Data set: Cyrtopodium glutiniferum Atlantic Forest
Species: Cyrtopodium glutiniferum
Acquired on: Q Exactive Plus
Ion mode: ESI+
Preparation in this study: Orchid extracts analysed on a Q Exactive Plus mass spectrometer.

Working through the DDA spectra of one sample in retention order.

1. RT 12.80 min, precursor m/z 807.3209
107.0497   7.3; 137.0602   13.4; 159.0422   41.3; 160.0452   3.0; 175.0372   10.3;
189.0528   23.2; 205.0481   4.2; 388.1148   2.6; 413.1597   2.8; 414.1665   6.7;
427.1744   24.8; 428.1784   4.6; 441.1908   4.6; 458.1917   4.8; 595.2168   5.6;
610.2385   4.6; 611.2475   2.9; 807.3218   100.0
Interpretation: Unassigned.

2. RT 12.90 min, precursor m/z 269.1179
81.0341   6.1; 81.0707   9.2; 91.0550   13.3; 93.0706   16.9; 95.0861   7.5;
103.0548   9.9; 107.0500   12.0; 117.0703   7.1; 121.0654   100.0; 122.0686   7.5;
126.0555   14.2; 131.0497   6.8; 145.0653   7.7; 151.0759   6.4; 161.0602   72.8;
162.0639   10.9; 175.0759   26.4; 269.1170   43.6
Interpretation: Composition C17H17O3+; not identified further.
Annotated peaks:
  81.0341: C5H5O+
  81.0707: C6H9+
  91.0550: C7H7+
  93.0706: C7H9+
  95.0861: C7H11+
  103.0548: C8H7+
  107.0500: C7H7O+
  117.0703: C9H9+
  121.0654: C8H9O+
  131.0497: C9H7O+
  145.0653: C10H9O+
  151.0759: C9H11O2+
  161.0602: C10H9O2+
  175.0759: C11H11O2+ (loss of C6H6O)
  269.1170: C17H17O3+ precursor

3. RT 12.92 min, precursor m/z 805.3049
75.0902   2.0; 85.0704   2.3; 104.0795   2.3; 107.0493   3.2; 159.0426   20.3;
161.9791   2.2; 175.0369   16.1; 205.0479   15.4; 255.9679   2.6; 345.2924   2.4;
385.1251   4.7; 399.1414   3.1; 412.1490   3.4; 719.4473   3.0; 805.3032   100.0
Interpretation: Unassigned.

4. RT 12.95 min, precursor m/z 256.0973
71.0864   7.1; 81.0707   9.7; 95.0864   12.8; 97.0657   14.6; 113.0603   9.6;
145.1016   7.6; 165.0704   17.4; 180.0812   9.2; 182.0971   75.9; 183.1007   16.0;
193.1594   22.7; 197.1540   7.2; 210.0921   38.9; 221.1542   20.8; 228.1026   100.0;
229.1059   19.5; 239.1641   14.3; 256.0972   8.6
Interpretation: Ion C15H14NO3+, likely [M+H]+ of C15H13NO3; structure open.
Annotated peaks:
  81.0707: C6H9+
  97.0657: C6H9O+
  113.0603: C6H9O2+
  165.0704: C13H9+ (loss of C2H5NO3)
  180.0812: C13H10N+ (loss of C2H4O3)
  182.0971: C13H12N+ (loss of C2H2O3)
  210.0921: C14H12NO+ (loss of CH2O2)
  228.1026: C14H14NO2+ (loss of CO)
  256.0972: C15H14NO3+ precursor

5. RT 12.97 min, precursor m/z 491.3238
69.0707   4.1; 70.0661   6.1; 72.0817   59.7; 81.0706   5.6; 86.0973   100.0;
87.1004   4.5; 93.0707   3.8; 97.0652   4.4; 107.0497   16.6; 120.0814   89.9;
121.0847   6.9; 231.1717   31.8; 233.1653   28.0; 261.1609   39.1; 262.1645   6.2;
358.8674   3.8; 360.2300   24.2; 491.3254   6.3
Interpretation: Ion C26H43N4O5+, likely [M+H]+ of C26H42N4O5; structure open.
Annotated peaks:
  69.0707: C5H9+
  70.0661: C4H8N+
  72.0817: C4H10N+
  81.0706: C6H9+
  86.0973: C5H12N+
  97.0652: C6H9O+
  107.0497: C7H7O+
  120.0814: C8H10N+
  231.1717: C11H23N2O3+
  233.1653: C14H21N2O+
  261.1609: C15H21N2O2+
  360.2300: C20H30N3O3+
  491.3254: C26H43N4O5+ precursor

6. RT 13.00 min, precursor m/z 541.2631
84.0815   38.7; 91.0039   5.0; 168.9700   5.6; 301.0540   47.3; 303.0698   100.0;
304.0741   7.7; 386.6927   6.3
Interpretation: No annotation.

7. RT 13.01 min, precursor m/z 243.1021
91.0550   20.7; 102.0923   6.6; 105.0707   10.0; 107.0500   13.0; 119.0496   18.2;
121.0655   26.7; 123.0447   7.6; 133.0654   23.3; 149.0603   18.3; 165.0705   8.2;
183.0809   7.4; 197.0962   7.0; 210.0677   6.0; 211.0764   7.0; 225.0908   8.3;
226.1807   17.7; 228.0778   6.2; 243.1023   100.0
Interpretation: Composition C15H15O3+; not identified further.
Annotated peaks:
  91.0550: C7H7+
  105.0707: C8H9+
  107.0500: C7H7O+
  119.0496: C8H7O+
  121.0655: C8H9O+
  123.0447: C7H7O2+
  133.0654: C9H9O+
  149.0603: C9H9O2+ (loss of C6H6O)
  165.0705: C13H9+ (loss of C2H6O3)
  183.0809: C13H11O+ (loss of C2H4O2)
  197.0962: C14H13O+ (loss of CH2O2)
  210.0677: C14H10O2+•
  211.0764: C14H11O2+ (loss of CH4O)
  243.1023: C15H15O3+ precursor

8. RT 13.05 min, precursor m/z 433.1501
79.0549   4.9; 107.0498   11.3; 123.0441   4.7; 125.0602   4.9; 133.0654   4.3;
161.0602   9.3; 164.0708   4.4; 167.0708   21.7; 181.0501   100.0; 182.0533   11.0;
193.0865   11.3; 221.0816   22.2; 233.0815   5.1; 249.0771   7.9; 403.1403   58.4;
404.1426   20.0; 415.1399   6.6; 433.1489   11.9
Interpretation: Ion C22H25O9+, likely [M+H]+ of C22H24O9; structure open.
Possible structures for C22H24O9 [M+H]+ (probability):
  0.18 C=C(C(=O)c1cc(OC)c(O)c(OC)c1)C(CO)C(=O)c1cc(OC)c(O)c(OC)c1
  0.09 COc1cc(C2OC(=O)C3C(c4cc(OC)c(O)c(OC)c4)OCC23)cc(OC)c1O (in silico)
  0.73 none of these
Annotated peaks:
  79.0549: C6H7+
  107.0498: C7H7O+
  123.0441: C7H7O2+
  125.0602: C7H9O2+
  133.0654: C9H9O+
  161.0602: C10H9O2+
  167.0708: C9H11O3+
  181.0501: C9H9O4+
  193.0865: C11H13O3+
  221.0816: C12H13O4+
  233.0815: C13H13O4+
  249.0771: C13H13O5+
  403.1403: C21H23O8+ (loss of CH2O)
  415.1399: C22H23O8+ (loss of H2O)
  433.1489: C22H25O9+ precursor

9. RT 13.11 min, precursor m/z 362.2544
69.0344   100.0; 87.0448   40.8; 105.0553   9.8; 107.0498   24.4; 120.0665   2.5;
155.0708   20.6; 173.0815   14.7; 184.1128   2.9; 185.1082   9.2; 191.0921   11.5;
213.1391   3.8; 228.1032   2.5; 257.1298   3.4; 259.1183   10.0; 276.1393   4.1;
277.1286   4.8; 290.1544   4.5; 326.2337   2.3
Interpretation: Composition C18H36NO6+; not identified further.
Annotated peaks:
  69.0344: C4H5O+
  87.0448: C4H7O2+
  105.0553: C4H9O3+
  107.0498: C7H7O+
  155.0708: C8H11O3+
  173.0815: C8H13O4+
  191.0921: C8H15O5+

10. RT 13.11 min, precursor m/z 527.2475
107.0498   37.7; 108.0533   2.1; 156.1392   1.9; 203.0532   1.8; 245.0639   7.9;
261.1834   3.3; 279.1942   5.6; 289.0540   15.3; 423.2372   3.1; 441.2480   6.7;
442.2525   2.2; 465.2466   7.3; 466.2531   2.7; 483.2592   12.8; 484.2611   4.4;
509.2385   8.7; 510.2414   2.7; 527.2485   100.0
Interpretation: Ion C24H40NaO11+, likely [M+Na]+ of C24H40O11; structure open.
Annotated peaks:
  107.0498: C7H7O+
  203.0532: C6H12NaO6+
  245.0639: C8H14NaO7+
  261.1834: C15H26NaO2+
  279.1942: C15H28NaO3+
  289.0540: C9H14NaO9+
  423.2372: C21H36NaO7+
  441.2480: C21H38NaO8+ (loss of C3H2O3)
  483.2592: C23H40NaO9+ (loss of CO2)
  509.2385: C24H38NaO10+ (loss of H2O)
  527.2485: C24H40NaO11+ precursor

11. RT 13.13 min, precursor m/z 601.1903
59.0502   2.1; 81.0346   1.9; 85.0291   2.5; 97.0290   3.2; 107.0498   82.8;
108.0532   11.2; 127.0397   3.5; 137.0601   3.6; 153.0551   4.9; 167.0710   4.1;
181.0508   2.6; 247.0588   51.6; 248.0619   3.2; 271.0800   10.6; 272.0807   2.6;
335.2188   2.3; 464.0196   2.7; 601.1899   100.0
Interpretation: Ion C28H34NaO13+, likely [M+Na]+ of C28H34O13; structure open.
Annotated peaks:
  107.0498: C7H7O+
  127.0397: C6H7O3+
  137.0601: C8H9O2+
  153.0551: C8H9O3+
  167.0710: C9H11O3+
  247.0588: C11H12NaO5+
  271.0800: C10H16NaO7+
  601.1899: C28H34NaO13+ precursor

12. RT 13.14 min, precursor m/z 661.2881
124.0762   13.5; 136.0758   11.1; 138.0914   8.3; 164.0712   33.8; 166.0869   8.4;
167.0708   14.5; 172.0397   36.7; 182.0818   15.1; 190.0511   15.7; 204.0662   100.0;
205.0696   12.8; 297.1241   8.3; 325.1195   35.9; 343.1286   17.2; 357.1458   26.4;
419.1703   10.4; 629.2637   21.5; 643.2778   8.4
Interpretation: Ion C35H41N4O9+, likely [M+H]+ of C35H40N4O9; structure open. Likely class: Tetrapyrroles and derivatives.
Annotated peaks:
  124.0762: C7H10NO+
  136.0758: C8H10NO+
  138.0914: C8H12NO+
  164.0712: C9H10NO2+
  166.0869: C9H12NO2+
  167.0708: C9H11O3+
  172.0397: C10H6NO2+
  182.0818: C9H12NO3+
  190.0511: C10H8NO3+
  204.0662: C11H10NO3+
  297.1241: C17H17N2O3+
  325.1195: C18H17N2O4+
  343.1286: C15H21NO8+•
  357.1458: C19H21N2O5+
  629.2637: C34H37N4O8+ (loss of CH4O)
  643.2778: C35H39N4O8+ (loss of H2O)

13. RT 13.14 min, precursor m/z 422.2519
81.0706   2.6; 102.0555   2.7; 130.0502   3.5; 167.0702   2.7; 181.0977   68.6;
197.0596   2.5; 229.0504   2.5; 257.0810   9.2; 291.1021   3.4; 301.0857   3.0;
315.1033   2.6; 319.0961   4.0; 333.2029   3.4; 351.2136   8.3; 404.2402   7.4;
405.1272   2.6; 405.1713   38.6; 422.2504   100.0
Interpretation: No annotation.

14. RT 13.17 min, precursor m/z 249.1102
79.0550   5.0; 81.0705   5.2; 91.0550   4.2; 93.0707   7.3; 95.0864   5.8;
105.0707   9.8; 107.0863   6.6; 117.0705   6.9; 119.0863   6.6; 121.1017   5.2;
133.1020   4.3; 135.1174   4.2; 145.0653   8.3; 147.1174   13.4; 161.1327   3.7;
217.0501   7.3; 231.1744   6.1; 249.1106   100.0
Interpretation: Ion C12H18NaO4+, likely [M+Na]+ of C12H18O4; structure open. Another ion of the same compound would help confirm this.
Annotated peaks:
  79.0550: C6H7+
  81.0705: C6H9+
  91.0550: C7H7+
  93.0707: C7H9+
  95.0864: C7H11+
  105.0707: C8H9+
  107.0863: C8H11+
  117.0705: C9H9+
  119.0863: C9H11+
  121.1017: C9H13+
  133.1020: C10H13+
  135.1174: C10H15+
  145.0653: C10H9O+
  147.1174: C11H15+
  249.1106: C12H18NaO4+ precursor

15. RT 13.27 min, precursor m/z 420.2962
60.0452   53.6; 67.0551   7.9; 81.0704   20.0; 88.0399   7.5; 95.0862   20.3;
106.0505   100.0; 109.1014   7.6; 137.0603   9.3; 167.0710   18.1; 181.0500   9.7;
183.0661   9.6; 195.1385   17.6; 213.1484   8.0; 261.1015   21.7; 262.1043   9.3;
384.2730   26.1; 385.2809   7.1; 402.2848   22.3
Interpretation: Ion C21H42NO7+, likely [M+H]+ of C21H41NO7; structure open.
Annotated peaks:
  60.0452: C2H6NO+
  67.0551: C5H7+
  81.0704: C6H9+
  88.0399: C3H6NO2+
  95.0862: C7H11+
  106.0505: C3H8NO3+
  109.1014: C8H13+
  137.0603: C8H9O2+
  167.0710: C9H11O3+
  181.0500: C9H9O4+
  183.0661: C9H11O4+
  195.1385: C12H19O2+

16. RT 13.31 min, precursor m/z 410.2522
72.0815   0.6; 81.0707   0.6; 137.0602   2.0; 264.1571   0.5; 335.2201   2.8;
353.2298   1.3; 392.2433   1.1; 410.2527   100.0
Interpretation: Ion C20H37NNaO6+, likely [M+Na]+ of C20H37NO6; structure open.
Annotated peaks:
  72.0815: C4H10N+
  81.0707: C6H9+
  137.0602: C8H9O2+
  335.2201: C18H32NaO4+ (loss of C2H5NO2)
  392.2433: C20H35NNaO5+ (loss of H2O)
  410.2527: C20H37NNaO6+ precursor

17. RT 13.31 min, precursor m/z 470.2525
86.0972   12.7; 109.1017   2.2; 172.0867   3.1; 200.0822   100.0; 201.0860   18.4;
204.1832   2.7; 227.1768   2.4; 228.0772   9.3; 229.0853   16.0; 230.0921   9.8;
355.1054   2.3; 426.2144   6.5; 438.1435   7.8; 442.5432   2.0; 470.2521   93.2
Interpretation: No confident match or formula.

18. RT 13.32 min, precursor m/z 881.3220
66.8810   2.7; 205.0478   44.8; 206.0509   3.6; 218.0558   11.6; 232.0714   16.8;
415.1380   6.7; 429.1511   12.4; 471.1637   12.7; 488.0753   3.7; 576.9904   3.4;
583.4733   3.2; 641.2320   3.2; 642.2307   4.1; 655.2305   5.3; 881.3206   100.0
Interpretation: No confident match or formula.

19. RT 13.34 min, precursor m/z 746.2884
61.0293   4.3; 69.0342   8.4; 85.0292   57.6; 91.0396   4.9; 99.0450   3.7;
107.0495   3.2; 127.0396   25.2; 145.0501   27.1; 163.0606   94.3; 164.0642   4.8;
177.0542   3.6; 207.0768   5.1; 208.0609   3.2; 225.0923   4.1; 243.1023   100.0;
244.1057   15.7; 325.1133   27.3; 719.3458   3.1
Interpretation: Ion C33H48NO18+, likely [M+NH4]+ of C33H44O18; structure open.
Annotated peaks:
  61.0293: C2H5O2+
  69.0342: C4H5O+
  85.0292: C4H5O2+
  91.0396: C3H7O3+
  127.0396: C6H7O3+
  145.0501: C6H9O4+
  163.0606: C6H11O5+
  225.0923: C15H13O2+
  243.1023: C15H15O3+

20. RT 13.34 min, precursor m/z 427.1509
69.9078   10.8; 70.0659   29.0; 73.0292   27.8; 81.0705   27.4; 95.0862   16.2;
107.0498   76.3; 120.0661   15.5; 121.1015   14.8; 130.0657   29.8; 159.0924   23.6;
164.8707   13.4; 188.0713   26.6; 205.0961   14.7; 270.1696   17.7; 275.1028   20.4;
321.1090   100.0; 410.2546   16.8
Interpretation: Ion C22H23N2O7+, likely [M+H]+ of C22H22N2O7; structure open. Likely class: Carboxylic acids and derivatives.
Annotated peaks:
  70.0659: C4H8N+
  73.0292: C3H5O2+
  81.0705: C6H9+
  95.0862: C7H11+
  107.0498: C7H7O+
  120.0661: C4H10NO3+
  121.1015: C9H13+
  130.0657: C9H8N+
  159.0924: C10H11N2+
  188.0713: C11H10NO2+
  321.1090: C15H17N2O6+

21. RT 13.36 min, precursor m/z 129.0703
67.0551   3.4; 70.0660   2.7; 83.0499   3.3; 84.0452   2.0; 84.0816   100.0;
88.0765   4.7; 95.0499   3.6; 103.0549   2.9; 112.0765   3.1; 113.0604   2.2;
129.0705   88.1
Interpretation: Unknown.

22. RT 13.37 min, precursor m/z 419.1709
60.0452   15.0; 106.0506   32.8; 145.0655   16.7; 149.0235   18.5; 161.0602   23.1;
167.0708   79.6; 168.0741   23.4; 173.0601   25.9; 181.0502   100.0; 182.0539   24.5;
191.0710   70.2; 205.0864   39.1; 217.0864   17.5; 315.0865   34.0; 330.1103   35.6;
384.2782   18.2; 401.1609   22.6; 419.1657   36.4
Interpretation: [M+H]+ of C22H26O8: syringaresinol, COc1cc(C2OCC3C(c4cc(OC)c(O)c(OC)c4)OCC23)cc(OC)c1O, or an isomer much like it.
Possible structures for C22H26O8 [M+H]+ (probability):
  0.25 syringaresinol, COc1cc(C2OCC3C(c4cc(OC)c(O)c(OC)c4)OCC23)cc(OC)c1O
  0.75 none of these
Annotated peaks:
  145.0655: C10H9O+
  149.0235: C8H5O3+
  161.0602: C10H9O2+
  167.0708: C9H11O3+
  173.0601: C11H9O2+
  181.0502: C9H9O4+
  191.0710: C11H11O3+
  205.0864: C12H13O3+
  217.0864: C13H13O3+
  401.1609: C22H25O7+ (loss of H2O)

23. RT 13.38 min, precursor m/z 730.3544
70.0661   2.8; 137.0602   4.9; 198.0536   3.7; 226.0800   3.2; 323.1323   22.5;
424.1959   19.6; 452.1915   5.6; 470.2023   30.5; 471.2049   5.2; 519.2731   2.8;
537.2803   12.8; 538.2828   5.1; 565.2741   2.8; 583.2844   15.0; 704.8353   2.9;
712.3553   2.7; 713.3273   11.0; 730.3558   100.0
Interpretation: Formula only (level 4): ion C39H46F2N7O5+; adduct uncertain.
Annotated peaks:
  70.0661: C4H8N+
  137.0602: C8H9O2+
  226.0800: C10H10F2N3O+
  713.3273: C39H43F2N6O5+ (loss of NH3)
  730.3558: C39H46F2N7O5+ precursor

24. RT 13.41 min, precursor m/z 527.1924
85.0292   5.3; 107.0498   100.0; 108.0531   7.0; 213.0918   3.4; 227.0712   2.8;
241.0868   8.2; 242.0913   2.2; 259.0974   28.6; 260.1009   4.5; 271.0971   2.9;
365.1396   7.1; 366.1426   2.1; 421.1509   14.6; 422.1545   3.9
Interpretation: Ion C28H31O10+, likely [M+H]+ of C28H30O10; structure open. Likely class: Stilbenes.
Annotated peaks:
  85.0292: C4H5O2+
  107.0498: C7H7O+
  241.0868: C15H13O3+
  259.0974: C15H15O4+
  365.1396: C22H21O5+
  421.1509: C21H25O9+

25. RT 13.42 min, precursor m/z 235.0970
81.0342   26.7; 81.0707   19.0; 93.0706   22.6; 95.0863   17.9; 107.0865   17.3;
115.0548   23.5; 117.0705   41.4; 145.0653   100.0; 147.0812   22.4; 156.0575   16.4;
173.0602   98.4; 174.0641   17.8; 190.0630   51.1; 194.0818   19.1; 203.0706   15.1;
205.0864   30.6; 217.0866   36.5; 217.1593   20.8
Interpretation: Composition C13H15O4+; not identified further.
Annotated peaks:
  81.0342: C5H5O+
  81.0707: C6H9+
  93.0706: C7H9+
  95.0863: C7H11+
  107.0865: C8H11+
  115.0548: C9H7+
  117.0705: C9H9+
  145.0653: C10H9O+ (loss of C3H6O3)
  147.0812: C10H11O+ (loss of C3H4O3)
  156.0575: C11H8O+•
  173.0602: C11H9O2+ (loss of C2H6O2)
  190.0630: C11H10O3+•
  203.0706: C12H11O3+ (loss of CH4O)
  205.0864: C12H13O3+ (loss of CH2O)
  217.0866: C13H13O3+ (loss of H2O)

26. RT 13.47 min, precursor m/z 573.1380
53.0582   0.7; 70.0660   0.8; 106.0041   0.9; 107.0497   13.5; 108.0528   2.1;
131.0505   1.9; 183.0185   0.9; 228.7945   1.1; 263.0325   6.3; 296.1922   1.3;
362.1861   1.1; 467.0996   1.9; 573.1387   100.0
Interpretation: No confident match or formula.

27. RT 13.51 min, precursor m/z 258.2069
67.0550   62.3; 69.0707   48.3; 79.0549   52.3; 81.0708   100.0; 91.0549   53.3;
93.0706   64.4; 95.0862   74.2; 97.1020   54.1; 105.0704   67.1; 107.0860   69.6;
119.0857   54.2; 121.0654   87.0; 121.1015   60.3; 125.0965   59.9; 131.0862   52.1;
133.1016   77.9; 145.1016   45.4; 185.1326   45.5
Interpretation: Composition C14H28NO3+; not identified further.
Annotated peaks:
  67.0550: C5H7+
  69.0707: C5H9+
  79.0549: C6H7+
  81.0708: C6H9+
  91.0549: C7H7+
  93.0706: C7H9+
  95.0862: C7H11+
  97.1020: C7H13+
  105.0704: C8H9+
  107.0860: C8H11+
  119.0857: C9H11+
  121.0654: C8H9O+
  121.1015: C9H13+
  125.0965: C8H13O+
  131.0862: C10H11+
  133.1016: C10H13+
  145.1016: C11H13+

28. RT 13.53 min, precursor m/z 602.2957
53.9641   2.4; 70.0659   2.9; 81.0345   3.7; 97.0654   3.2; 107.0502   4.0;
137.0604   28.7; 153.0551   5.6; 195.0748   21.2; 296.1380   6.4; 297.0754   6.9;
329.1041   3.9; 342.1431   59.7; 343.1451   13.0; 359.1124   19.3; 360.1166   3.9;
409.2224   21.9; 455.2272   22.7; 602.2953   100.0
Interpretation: Ion C31H41N5NaO6+, likely [M+Na]+ of C31H41N5O6; structure open.
Annotated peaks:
  70.0659: C4H8N+
  81.0345: C5H5O+
  97.0654: C6H9O+
  107.0502: C7H7O+
  137.0604: C8H9O2+
  153.0551: C8H9O3+
  195.0748: C7H12N2NaO3+
  296.1380: C15H19N3NaO2+
  342.1431: C13H20N5O6+
  359.1124: C18H16N4NaO3+
  409.2224: C21H30N4NaO3+
  602.2953: C31H41N5NaO6+ precursor

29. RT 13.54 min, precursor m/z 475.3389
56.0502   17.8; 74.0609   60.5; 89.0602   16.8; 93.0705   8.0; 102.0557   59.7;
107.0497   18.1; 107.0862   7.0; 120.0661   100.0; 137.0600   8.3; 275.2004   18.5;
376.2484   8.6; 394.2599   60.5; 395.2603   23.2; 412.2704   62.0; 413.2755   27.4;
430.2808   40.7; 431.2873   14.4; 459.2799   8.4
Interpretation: Ion C24H47N2O7+, likely [M+NH4]+ of C24H43NO7; structure open.
Annotated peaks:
  56.0502: C3H6N+
  74.0609: C3H8NO+
  93.0705: C7H9+
  102.0557: C4H8NO2+
  107.0497: C7H7O+
  107.0862: C8H11+
  120.0661: C4H10NO3+
  137.0600: C8H9O2+
  394.2599: C22H36NO5+ (loss of C2H11NO2)
  412.2704: C22H38NO6+ (loss of C2H9NO)
